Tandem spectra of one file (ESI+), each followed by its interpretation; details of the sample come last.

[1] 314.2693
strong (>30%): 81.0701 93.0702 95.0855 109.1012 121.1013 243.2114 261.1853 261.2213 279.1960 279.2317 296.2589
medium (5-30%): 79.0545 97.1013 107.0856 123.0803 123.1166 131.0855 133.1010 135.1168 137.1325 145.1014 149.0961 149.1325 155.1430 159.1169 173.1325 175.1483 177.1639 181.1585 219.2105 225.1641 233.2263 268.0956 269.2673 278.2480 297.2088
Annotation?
Composition C18H36NO3+; not identified further. RT 9.8 min.
Fragment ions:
296.2589 = C18H34NO2+ (H2O lost)
279.2317 = C18H31O2+ (H2O + NH3 lost)
278.2480 = C18H32NO+ (2 H2O lost)
261.2213 = C18H29O+ (2 H2O + NH3 lost)
243.2114 = C18H27+ (H9NO3 lost)
233.2263 = C17H29+ (CH7NO3 lost)
219.2105 = C16H27+ (C2H9NO3 lost)
181.1585 = C12H21O+
159.1169 = C12H15+
155.1430 = C10H19O+
149.1325 = C11H17+
149.0961 = C10H13O+
145.1014 = C11H13+
137.1325 = C10H17+
135.1168 = C10H15+
133.1010 = C10H13+
131.0855 = C10H11+
123.1166 = C9H15+
123.0803 = C8H11O+
121.1013 = C9H13+
109.1012 = C8H13+
107.0856 = C8H11+
97.1013 = C7H13+
95.0855 = C7H11+
93.0702 = C7H9+
81.0701 = C6H9+
79.0545 = C6H7+

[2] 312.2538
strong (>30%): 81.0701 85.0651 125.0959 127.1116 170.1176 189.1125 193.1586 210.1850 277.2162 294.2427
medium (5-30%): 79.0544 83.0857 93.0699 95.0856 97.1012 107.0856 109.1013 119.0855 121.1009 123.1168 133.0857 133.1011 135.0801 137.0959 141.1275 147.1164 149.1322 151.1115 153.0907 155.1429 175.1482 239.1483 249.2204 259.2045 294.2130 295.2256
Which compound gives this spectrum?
Composition C18H34NO3+; not identified further. RT 9.8 min.
Fragment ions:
294.2427 = C18H32NO2+ (H2O lost)
277.2162 = C18H29O2+ (H2O + NH3 lost)
249.2204 = C17H29O+ (CH5NO2 lost)
210.1850 = C13H24NO+
193.1586 = C13H21O+
170.1176 = C9H16NO2+
155.1429 = C10H19O+
153.0907 = C9H13O2+
151.1115 = C10H15O+
149.1322 = C11H17+
147.1164 = C11H15+
141.1275 = C9H17O+
137.0959 = C9H13O+
135.0801 = C9H11O+
133.1011 = C10H13+
127.1116 = C8H15O+
125.0959 = C8H13O+
123.1168 = C9H15+
121.1009 = C9H13+
119.0855 = C9H11+
109.1013 = C8H13+
107.0856 = C8H11+
97.1012 = C7H13+
95.0856 = C7H11+
93.0699 = C7H9+
85.0651 = C5H9O+
83.0857 = C6H11+
81.0701 = C6H9+
79.0544 = C6H7+

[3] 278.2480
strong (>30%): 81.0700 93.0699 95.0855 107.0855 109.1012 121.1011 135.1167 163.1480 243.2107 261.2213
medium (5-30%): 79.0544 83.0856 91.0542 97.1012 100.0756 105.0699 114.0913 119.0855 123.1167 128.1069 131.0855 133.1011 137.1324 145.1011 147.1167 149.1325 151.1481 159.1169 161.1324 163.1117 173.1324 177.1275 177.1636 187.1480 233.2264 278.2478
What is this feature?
Composition C18H32NO+; not identified further. RT 9.9 min.
Fragment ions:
278.2478 = C18H32NO+ (precursor)
261.2213 = C18H29O+ (NH3 lost)
243.2107 = C18H27+ (H2O + NH3 lost)
233.2264 = C17H29+ (CH3NO lost)
177.1636 = C13H21+
177.1275 = C12H17O+
163.1480 = C12H19+
163.1117 = C11H15O+
161.1324 = C12H17+
151.1481 = C11H19+
149.1325 = C11H17+
147.1167 = C11H15+
145.1011 = C11H13+
137.1324 = C10H17+
135.1167 = C10H15+
133.1011 = C10H13+
131.0855 = C10H11+
128.1069 = C7H14NO+
123.1167 = C9H15+
121.1011 = C9H13+
119.0855 = C9H11+
114.0913 = C6H12NO+
109.1012 = C8H13+
107.0855 = C8H11+
105.0699 = C8H9+
100.0756 = C5H10NO+
97.1012 = C7H13+
95.0855 = C7H11+
93.0699 = C7H9+
91.0542 = C7H7+
83.0856 = C6H11+
81.0700 = C6H9+
79.0544 = C6H7+

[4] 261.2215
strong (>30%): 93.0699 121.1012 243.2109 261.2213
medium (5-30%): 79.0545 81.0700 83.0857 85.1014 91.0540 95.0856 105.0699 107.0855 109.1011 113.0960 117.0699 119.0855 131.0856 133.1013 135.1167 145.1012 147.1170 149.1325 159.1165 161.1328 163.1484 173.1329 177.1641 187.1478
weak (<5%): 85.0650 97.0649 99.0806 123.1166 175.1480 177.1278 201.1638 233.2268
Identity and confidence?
Composition C18H29O+; not identified further. Class: Fatty Acyls. RT 9.9 min.
Fragment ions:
261.2213 = C18H29O+ (precursor)
243.2109 = C18H27+ (H2O lost)
233.2268 = C17H29+ (CO lost)
201.1638 = C15H21+ (C3H8O lost)
187.1478 = C14H19+ (C4H10O lost)
177.1641 = C13H21+ (C5H8O lost)
177.1278 = C12H17O+ (C6H12 lost)
175.1480 = C13H19+ (C5H10O lost)
173.1329 = C13H17+ (C5H12O lost)
163.1484 = C12H19+ (C6H10O lost)
161.1328 = C12H17+
159.1165 = C12H15+
149.1325 = C11H17+
147.1170 = C11H15+
145.1012 = C11H13+
135.1167 = C10H15+
133.1013 = C10H13+
131.0856 = C10H11+
123.1166 = C9H15+
121.1012 = C9H13+
119.0855 = C9H11+
117.0699 = C9H9+
113.0960 = C7H13O+
109.1011 = C8H13+
107.0855 = C8H11+
105.0699 = C8H9+
99.0806 = C6H11O+
97.0649 = C6H9O+
95.0856 = C7H11+
93.0699 = C7H9+
91.0540 = C7H7+
85.1014 = C6H13+
85.0650 = C5H9O+
83.0857 = C6H11+
81.0700 = C6H9+
79.0545 = C6H7+

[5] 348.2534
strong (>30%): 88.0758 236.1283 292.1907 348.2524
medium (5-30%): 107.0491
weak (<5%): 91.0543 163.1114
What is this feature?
Composition C21H34NO3+; not identified further. RT 9.9 min.
Fragment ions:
348.2524 = C21H34NO3+ (precursor)
292.1907 = C17H26NO3+ (C4H8 lost)
236.1283 = C13H18NO3+
163.1114 = C11H15O+
107.0491 = C7H7O+
91.0543 = C7H7+
88.0758 = C4H10NO+

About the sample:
MS platform: Q Exactive
Run details: run type: blank; method: C18 reverse phase, positive ESI, Q Exactive
Dataset: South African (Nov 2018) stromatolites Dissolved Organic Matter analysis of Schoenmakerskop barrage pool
